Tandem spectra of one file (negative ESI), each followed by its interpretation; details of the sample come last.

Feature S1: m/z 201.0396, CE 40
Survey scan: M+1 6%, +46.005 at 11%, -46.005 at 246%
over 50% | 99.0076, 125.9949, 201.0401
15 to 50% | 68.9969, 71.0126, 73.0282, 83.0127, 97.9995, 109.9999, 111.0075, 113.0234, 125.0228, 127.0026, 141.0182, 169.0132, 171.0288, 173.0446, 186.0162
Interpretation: Best ion formula, uncertain: C8H9O6-. Observed at 0.5 min.
Annotated peaks: 68.9969 = C3HO2- | 71.0126 = C3H3O2- | 73.0282 = C3H5O2- | 83.0127 = C4H3O2- | 97.9995 = C4H2O3-• | 99.0076 = C4H3O3- | 111.0075 = C5H3O3- | 113.0234 = C5H5O3- | 125.0228 = C6H5O3- | 127.0026 = C5H3O4- | 141.0182 = C6H5O4- | 169.0132 = C7H5O5- | 171.0288 = C7H7O5- | 173.0446 = C7H9O5- | 186.0162 = C7H6O6-• | 201.0401 = C8H9O6- (precursor)

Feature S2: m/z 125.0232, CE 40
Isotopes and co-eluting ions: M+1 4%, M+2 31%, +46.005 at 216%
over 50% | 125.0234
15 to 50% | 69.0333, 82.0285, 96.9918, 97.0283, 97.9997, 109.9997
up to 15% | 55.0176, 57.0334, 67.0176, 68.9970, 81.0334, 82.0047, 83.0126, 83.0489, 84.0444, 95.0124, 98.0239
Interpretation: Composition C6H5O3-; not identified further. Observed at 0.5 min.
Annotated peaks: 55.0176 = C3H3O- | 67.0176 = C4H3O- | 68.9970 = C3HO2- | 69.0333 = C4H5O- | 81.0334 = C5H5O- | 82.0047 = C4H2O2-• | 83.0126 = C4H3O2- | 95.0124 = C5H3O2- | 96.9918 = C4HO3- | 97.0283 = C5H5O2- | 97.9997 = C4H2O3-• | 125.0234 = C6H5O3- (precursor)

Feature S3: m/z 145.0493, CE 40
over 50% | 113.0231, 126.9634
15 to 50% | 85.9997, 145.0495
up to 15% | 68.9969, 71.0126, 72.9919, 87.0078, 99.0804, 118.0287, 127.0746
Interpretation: Composition C6H9O4-; not identified further. Observed at 0.5 min.
Annotated peaks: 68.9969 = C3HO2- | 71.0126 = C3H3O2- | 72.9919 = C2HO3- | 87.0078 = C3H3O3- | 113.0231 = C5H5O3- | 145.0495 = C6H9O4- (precursor)

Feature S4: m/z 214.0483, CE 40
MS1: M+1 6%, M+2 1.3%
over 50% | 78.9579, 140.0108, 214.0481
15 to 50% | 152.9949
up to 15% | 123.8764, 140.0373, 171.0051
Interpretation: Composition C5H13NO6P-; not identified further. Class: Glycerophospholipids. Observed at 1.3 min.
Annotated peaks: 78.9579 = O3P- | 140.0108 = C2H7NO4P- | 152.9949 = C3H6O5P- | 214.0481 = C5H13NO6P- (precursor)

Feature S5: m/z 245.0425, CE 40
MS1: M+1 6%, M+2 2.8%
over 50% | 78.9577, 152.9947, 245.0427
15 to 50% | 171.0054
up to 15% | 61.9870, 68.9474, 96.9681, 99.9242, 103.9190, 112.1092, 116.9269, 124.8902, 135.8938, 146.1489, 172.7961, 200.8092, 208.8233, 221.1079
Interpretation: Composition C6H14O8P-; not identified further. Observed at 1.3 min.
Annotated peaks: 78.9577 = O3P- | 96.9681 = H2O4P- | 152.9947 = C3H6O5P- | 171.0054 = C3H8O6P- | 245.0427 = C6H14O8P- (precursor)

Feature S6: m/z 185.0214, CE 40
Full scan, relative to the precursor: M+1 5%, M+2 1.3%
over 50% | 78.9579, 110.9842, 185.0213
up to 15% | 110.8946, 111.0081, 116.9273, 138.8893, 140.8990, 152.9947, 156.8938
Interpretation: Composition C4H10O6P-; not identified further. Class: Organic phosphoric acids and derivatives. Observed at 1.4 min.
Annotated peaks: 78.9579 = O3P- | 110.9842 = CH4O4P- | 152.9947 = C3H6O5P- | 185.0213 = C4H10O6P- (precursor)

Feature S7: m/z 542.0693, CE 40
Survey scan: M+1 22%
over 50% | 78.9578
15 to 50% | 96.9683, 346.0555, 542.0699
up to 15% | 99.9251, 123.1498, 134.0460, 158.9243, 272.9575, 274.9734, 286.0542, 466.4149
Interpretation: Ion C15H22N5O13P2-, likely [M-H]- of C15H23N5O13P2; structure open. Class: Purine nucleotides. Observed at 1.5 min.
Annotated peaks: 78.9578 = O3P- | 96.9683 = H2O4P- | 542.0699 = C15H22N5O13P2- (precursor)

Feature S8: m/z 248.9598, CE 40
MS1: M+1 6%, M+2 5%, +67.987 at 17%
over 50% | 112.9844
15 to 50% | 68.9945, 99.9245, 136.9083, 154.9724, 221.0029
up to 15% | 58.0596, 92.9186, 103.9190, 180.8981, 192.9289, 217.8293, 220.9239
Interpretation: Composition C4F6NaO4-; not identified further. This ion alone may not settle the call. Observed at 2.1 min.
Annotated peaks: 68.9945 = CF3- | 112.9844 = C2F3O2- | 154.9724 = C2F4NaO2-

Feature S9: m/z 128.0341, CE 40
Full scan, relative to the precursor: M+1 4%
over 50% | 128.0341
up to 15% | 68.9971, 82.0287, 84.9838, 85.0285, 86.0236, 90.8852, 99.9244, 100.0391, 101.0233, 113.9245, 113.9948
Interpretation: Composition C5H6NO3-; not identified further. Observed at 2.2 min.
Annotated peaks: 68.9971 = C3HO2- | 82.0287 = C4H4NO- | 85.0285 = C4H5O2- | 86.0236 = C3H4NO2- | 100.0391 = C4H6NO2- | 101.0233 = C4H5O3- | 128.0341 = C5H6NO3- (precursor)

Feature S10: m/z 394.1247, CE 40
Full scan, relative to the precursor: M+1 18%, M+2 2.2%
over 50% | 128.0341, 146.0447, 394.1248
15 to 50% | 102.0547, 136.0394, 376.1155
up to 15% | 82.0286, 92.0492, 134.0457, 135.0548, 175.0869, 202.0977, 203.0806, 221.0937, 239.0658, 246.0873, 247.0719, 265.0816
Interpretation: Ion C17H20N3O8-, likely [M-H]- of C17H21N3O8; structure open. Class: Carboxylic acids and derivatives. Observed at 4.9 min.
Ranked candidates for C17H21N3O8 [M-H]-: Nc1ccc(C(=O)NC(CCC(=O)O)C(=O)NC(CCC(=O)O)C(=O)O)cc1, p=0.08 | Nc1ccc(C(=O)NC(CCC(=O)NC(CCC(=O)O)C(=O)O)C(=O)O)cc1 (in silico), p=0.07 | none of these, p=0.85
Annotated peaks: 102.0547 = C4H8NO2- | 128.0341 = C5H6NO3- | 135.0548 = C7H7N2O- | 136.0394 = C7H6NO2- | 146.0447 = C5H8NO4- | 202.0977 = C11H12N3O- | 247.0719 = C12H11N2O4- | 265.0816 = C12H13N2O5- | 376.1155 = C17H18N3O7- | 394.1248 = C17H20N3O8- (precursor)

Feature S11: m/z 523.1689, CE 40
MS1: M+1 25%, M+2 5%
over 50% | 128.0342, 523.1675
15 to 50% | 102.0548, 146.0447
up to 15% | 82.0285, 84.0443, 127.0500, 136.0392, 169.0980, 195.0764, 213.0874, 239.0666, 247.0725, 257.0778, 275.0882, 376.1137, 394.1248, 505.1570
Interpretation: Ion C22H27N4O11-, likely [M-H]- of C22H28N4O11; structure open. Observed at 4.9 min.
Ranked candidates for C22H28N4O11 [M-H]-: Nc1ccc(C(=O)NC(CCC(=O)NC(CCC(=O)NC(CCC(=O)O)C(=O)O)C(=O)O)C(=O)O)cc1, p=0.49 | Nc1ccc(C(=O)NC(CCC(=O)O)C(=O)NC(CCC(=O)O)C(=O)NC(CCC(=O)O)C(=O)O)cc1, p=0.03 | none of these, p=0.48
Annotated peaks: 102.0548 = C4H8NO2- | 128.0342 = C5H6NO3- | 136.0392 = C7H6NO2- | 146.0447 = C5H8NO4- | 239.0666 = C10H11N2O5- | 257.0778 = C10H13N2O6- | 275.0882 = C10H15N2O7- | 394.1248 = C17H20N3O8- | 505.1570 = C22H25N4O10- | 523.1675 = C22H27N4O11- (precursor)

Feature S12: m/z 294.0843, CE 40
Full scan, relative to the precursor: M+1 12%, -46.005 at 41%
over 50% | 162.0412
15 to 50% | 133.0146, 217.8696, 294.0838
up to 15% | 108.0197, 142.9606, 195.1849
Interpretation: Composition C11H12N5O5-; not identified further. Class: Purine nucleosides. Observed at 5.0 min.
Annotated peaks: 162.0412 = C6H4N5O- | 294.0838 = C11H12N5O5- (precursor)

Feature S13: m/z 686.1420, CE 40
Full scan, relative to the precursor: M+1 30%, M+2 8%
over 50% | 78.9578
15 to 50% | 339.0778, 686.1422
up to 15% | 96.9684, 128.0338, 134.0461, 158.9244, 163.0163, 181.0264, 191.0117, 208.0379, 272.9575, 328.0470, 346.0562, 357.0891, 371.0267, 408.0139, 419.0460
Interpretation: [M-H]- of C21H35N7O13P2S: 3'-Dephosphocoenzyme A, CC(C)(COP(=O)(O)OP(=O)(O)OCC1OC(n2cnc3c(N)ncnc32)C(O)C1O)C(O)C(=O)NCCC(=O)NCCS. Class: Purine nucleotides. Observed at 5.0 min.
Ranked candidates for C21H35N7O13P2S [M-H]-: 3'-Dephosphocoenzyme A, CC(C)(COP(=O)(O)OP(=O)(O)OCC1OC(n2cnc3c(N)ncnc32)C(O)C1O)C(O)C(=O)NCCC(=O)NCCS, p=0.97 | none of these, p=0.03
Annotated peaks: 78.9578 = O3P- metaphosphate | 96.9684 = H2O4P- dihydrogen phosphate | 686.1422 = C21H34N7O13P2S- (precursor)

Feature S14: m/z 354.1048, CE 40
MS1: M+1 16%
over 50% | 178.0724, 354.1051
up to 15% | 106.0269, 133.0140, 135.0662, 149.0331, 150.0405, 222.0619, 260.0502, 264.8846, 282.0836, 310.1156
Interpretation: Ion C13H16N5O7-, likely [M-H]- of C13H17N5O7; structure open. Class: Purine nucleosides. Observed at 5.1 min.
Ranked candidates for C13H17N5O7 [M-H]-: CC(Nc1nc(O)c2ncn(C3OC(CO)C(O)C3O)c2n1)C(=O)O, p=0.17 | CC(C(=O)O)C12N=CN(C3OC(CO)C(O)C3O)C1=NC(=N)NC2=O, p=0.03 | none of these, p=0.80
Annotated peaks: 178.0724 = C7H8N5O- | 222.0619 = C8H8N5O3- | 282.0836 = C10H12N5O5- | 310.1156 = C12H16N5O5- | 354.1051 = C13H16N5O7- (precursor)

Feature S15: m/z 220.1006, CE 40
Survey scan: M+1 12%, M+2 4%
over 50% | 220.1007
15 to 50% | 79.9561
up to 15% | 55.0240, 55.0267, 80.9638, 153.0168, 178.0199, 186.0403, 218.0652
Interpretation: Ion C9H18NO3S-, likely [M-H]- of C9H19NO3S; structure open. Observed at 5.1 min.
Ranked candidates for C9H19NO3S [M-H]-: CAPS, O=S(=O)(O)CCCNC1CCCCC1, p=0.46 | C[N+]1(CCCS(=O)(=O)[O-])CCCCC1, p=0.07 | none of these, p=0.47
Annotated peaks: 80.9638 = HO3S- | 220.1007 = C9H18NO3S- (precursor)

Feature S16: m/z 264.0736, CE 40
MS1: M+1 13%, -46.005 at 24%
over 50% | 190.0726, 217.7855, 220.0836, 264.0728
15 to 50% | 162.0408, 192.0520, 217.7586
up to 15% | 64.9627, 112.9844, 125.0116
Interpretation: Composition C10H10N5O4-; not identified further. Class: Pteridines and derivatives. Observed at 5.2 min.
Annotated peaks: 162.0408 = C6H4N5O- | 190.0726 = C8H8N5O- | 192.0520 = C7H6N5O2- | 220.0836 = C9H10N5O2- | 264.0728 = C10H10N5O4- (precursor)

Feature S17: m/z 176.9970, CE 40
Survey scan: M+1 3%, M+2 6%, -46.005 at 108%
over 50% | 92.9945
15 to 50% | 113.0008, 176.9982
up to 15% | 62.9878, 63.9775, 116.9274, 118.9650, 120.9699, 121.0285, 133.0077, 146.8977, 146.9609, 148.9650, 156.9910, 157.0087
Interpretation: Composition C4H2F5O2-; not identified further. Observed at 5.2 min.
Annotated peaks: 92.9945 = C3F3- | 113.0008 = C3HF4- | 156.9910 = C4HF4O2- | 176.9982 = C4H2F5O2- (precursor)

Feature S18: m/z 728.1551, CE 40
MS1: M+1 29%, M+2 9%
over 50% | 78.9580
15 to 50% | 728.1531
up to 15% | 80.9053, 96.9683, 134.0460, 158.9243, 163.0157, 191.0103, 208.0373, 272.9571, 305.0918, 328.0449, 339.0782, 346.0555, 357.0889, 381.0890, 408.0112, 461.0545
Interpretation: Ion C23H36N7O14P2S-, likely [M-H]- of C23H37N7O14P2S; structure open. Class: Fatty Acyls. Observed at 5.2 min.
Ranked candidates for C23H37N7O14P2S [M-H]-: 3'-dephospho-acetyl-coenzyme A, CC(=O)SCCNC(=O)CCNC(=O)C(O)C(C)(C)COP(=O)(O)OP(=O)(O)OCC1OC(n2cnc3c(N)ncnc32)C(O)C1O, p=0.43 | none of these, p=0.57
Annotated peaks: 78.9580 = O3P- | 96.9683 = H2O4P- | 728.1531 = C23H36N7O14P2S- (precursor)

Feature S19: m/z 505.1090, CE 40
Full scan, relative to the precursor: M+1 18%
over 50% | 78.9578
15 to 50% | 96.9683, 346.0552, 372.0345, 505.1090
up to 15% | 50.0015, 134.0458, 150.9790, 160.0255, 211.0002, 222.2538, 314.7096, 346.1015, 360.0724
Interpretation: Ion C16H22N6O11P-, likely [M-H]- of C16H23N6O11P; structure open. Class: Purine nucleotides. Observed at 5.2 min.
Ranked candidates for C16H23N6O11P [M-H]-: COC(=O)C(NC(=O)Nc1ncnc2c1ncn2C1OC(COP(=O)(O)O)C(O)C1O)C(C)O (in silico), p=0.15 | none of these, p=0.85
Annotated peaks: 78.9578 = O3P- | 96.9683 = H2O4P- | 372.0345 = C11H11N5O8P- | 505.1090 = C16H22N6O11P- (precursor)

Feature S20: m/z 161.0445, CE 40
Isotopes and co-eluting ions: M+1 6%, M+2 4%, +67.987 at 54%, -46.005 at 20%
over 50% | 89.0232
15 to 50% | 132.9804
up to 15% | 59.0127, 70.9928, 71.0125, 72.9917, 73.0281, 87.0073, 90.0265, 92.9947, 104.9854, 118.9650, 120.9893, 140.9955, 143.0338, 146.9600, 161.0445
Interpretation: Composition C6H9O5-; not identified further. Observed at 5.2 min.
Annotated peaks: 71.0125 = C3H3O2- | 89.0232 = C3H5O3- | 161.0445 = C6H9O5- (precursor)

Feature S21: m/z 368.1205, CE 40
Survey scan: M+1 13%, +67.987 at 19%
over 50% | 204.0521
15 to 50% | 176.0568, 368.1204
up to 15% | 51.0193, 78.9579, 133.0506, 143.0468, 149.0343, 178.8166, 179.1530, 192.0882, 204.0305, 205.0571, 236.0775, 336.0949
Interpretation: Ion C14H18N5O7-, likely [M-H]- of C14H19N5O7; structure open. Class: Purine nucleosides. Observed at 5.3 min.
Ranked candidates for C14H19N5O7 [M-H]-: N2-(1-Methoxycarbonylethyl)guanosine, COC(=O)C(C)Nc1nc2c(ncn2C2OC(CO)C(O)C2O)c(=O)[nH]1, p=0.46 | none of these, p=0.54
Annotated peaks: 149.0343 = C7H5N2O2- | 236.0775 = C9H10N5O3- | 336.0949 = C13H14N5O6- | 368.1204 = C14H18N5O7- (precursor)

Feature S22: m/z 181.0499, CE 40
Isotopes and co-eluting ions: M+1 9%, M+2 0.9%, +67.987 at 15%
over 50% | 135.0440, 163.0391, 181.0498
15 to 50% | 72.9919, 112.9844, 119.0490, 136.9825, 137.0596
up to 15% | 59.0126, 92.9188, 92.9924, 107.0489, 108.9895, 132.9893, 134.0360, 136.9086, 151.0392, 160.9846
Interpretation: [M-H]- of Hydroxyphenyllactic acid (C9H10O4); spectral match. O=C(O)C(O)Cc1ccc(O)cc1 The isomer 4-Hydroxyphenyllactic acid (CC(O)(C(=O)O)c1ccc(O)cc1) fits about as well. Belongs to Phenylpropanoic acids. Observed at 5.3 min.
Annotated peaks: 72.9919 = C2HO3- | 107.0489 = C7H7O- | 119.0490 = C8H7O- | 134.0360 = C8H6O2-• | 135.0440 = C8H7O2- | 163.0391 = C9H7O3- | 181.0498 = C9H9O4- (precursor)

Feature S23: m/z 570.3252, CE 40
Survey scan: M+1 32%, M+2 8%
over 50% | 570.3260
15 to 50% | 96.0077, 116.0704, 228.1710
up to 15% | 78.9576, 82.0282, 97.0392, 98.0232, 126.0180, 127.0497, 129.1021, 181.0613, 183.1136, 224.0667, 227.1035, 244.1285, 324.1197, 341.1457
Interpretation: Composition C25H44N7O8-; not identified further. Class: Carboxylic acids and derivatives. Observed at 5.3 min.
Annotated peaks: 96.0077 = C4H2NO2- | 116.0704 = C5H10NO2- | 129.1021 = C6H13N2O- | 181.0613 = C8H9N2O3- | 183.1136 = C9H15N2O2- | 228.1710 = C11H22N3O2- | 244.1285 = C10H18N3O4- | 324.1197 = C14H18N3O6- | 341.1457 = C14H21N4O6- | 570.3260 = C25H44N7O8- (precursor)

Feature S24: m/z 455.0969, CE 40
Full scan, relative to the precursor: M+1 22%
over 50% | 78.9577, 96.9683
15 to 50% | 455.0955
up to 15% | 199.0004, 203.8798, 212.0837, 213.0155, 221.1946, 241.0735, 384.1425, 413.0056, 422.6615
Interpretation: Neutral formula C17H21N4O9P ([M-H]-); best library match flavin mononucleotide, SMILES Cc1cc2nc3c(=O)[nH]c(=O)nc-3n(CC(O)C(O)C(O)COP(=O)(O)O)c2cc1C. Belongs to Nucleosides, nucleotides, and analogues > Flavin nucleotides. Observed at 5.3 min.
Annotated peaks: 78.9577 = O3P- metaphosphate | 96.9683 = H2O4P- dihydrogen phosphate | 455.0955 = C17H20N4O9P- (precursor)

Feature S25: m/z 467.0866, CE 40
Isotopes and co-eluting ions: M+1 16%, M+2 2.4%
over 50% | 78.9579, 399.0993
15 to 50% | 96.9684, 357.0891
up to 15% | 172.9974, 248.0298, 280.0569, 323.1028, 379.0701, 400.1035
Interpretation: Ion C14H25N2NaO10PS-, likely [M-H+HCOONa]- of C13H25N2O8PS; structure open. Class: Carboxylic acids and derivatives. This ion alone may not settle the call. Observed at 5.3 min.
Annotated peaks: 78.9579 = O3P- | 96.9684 = H2O4P-

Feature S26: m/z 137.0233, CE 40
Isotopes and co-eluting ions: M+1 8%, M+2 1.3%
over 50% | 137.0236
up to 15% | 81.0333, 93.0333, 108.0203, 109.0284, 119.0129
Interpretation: Composition C7H5O3-; not identified further. Class: Organooxygen compounds. Observed at 5.3 min.
Annotated peaks: 81.0333 = C5H5O- | 93.0333 = C6H5O- | 108.0203 = C6H4O2-• | 109.0284 = C6H5O2- | 137.0236 = C7H5O3- (precursor)

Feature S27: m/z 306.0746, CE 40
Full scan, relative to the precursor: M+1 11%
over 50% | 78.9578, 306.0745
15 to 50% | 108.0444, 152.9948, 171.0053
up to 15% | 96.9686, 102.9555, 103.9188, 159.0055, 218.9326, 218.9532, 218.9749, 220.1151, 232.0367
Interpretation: Best formula C11H18NO7P as [M-H]-; not identified further. Observed at 5.3 min.
Annotated peaks: 78.9578 = O3P- | 96.9686 = H2O4P- | 108.0444 = C6H6NO- | 152.9948 = C3H6O5P- | 171.0053 = C3H8O6P- | 306.0745 = C11H17NO7P- (precursor)

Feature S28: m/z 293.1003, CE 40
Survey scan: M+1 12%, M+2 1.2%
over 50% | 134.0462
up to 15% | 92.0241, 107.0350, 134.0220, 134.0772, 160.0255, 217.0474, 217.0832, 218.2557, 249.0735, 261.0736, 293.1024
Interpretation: Ion C11H13N6O4-, likely [M-H]- of C11H14N6O4; structure open. Class: Carboxylic acids and derivatives. Observed at 5.4 min.
Ranked candidates for C11H14N6O4 [M-H]-: COC(=O)C(NC(=O)Nc1ncnc2nc[nH]c12)C(C)O (in silico), p=0.22 | none of these, p=0.78
Annotated peaks: 217.0474 = C8H5N6O2- | 217.0832 = C9H9N6O- | 249.0735 = C9H9N6O3- | 293.1024 = C11H13N6O4- (precursor)

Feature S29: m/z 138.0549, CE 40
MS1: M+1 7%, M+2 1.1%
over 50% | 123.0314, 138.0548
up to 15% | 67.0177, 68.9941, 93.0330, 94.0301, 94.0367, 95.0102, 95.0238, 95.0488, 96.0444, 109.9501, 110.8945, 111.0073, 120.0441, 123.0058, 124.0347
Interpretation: Ion C7H8NO2-, likely [M-H]- of C7H9NO2; structure open. Observed at 5.4 min.
Annotated peaks: 95.0488 = C6H7O- | 123.0314 = C6H5NO2-• | 138.0548 = C7H8NO2- (precursor)

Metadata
Species: Edwardsiella tarda
MS platform: Agilent 6470A
Time: 5 h
Medium: M9 minimal medium
Strain: ATCC 15947
Treatment: control (no arginine)
Material: Bacterial cells
Run details: sample source: Wild-type
Study: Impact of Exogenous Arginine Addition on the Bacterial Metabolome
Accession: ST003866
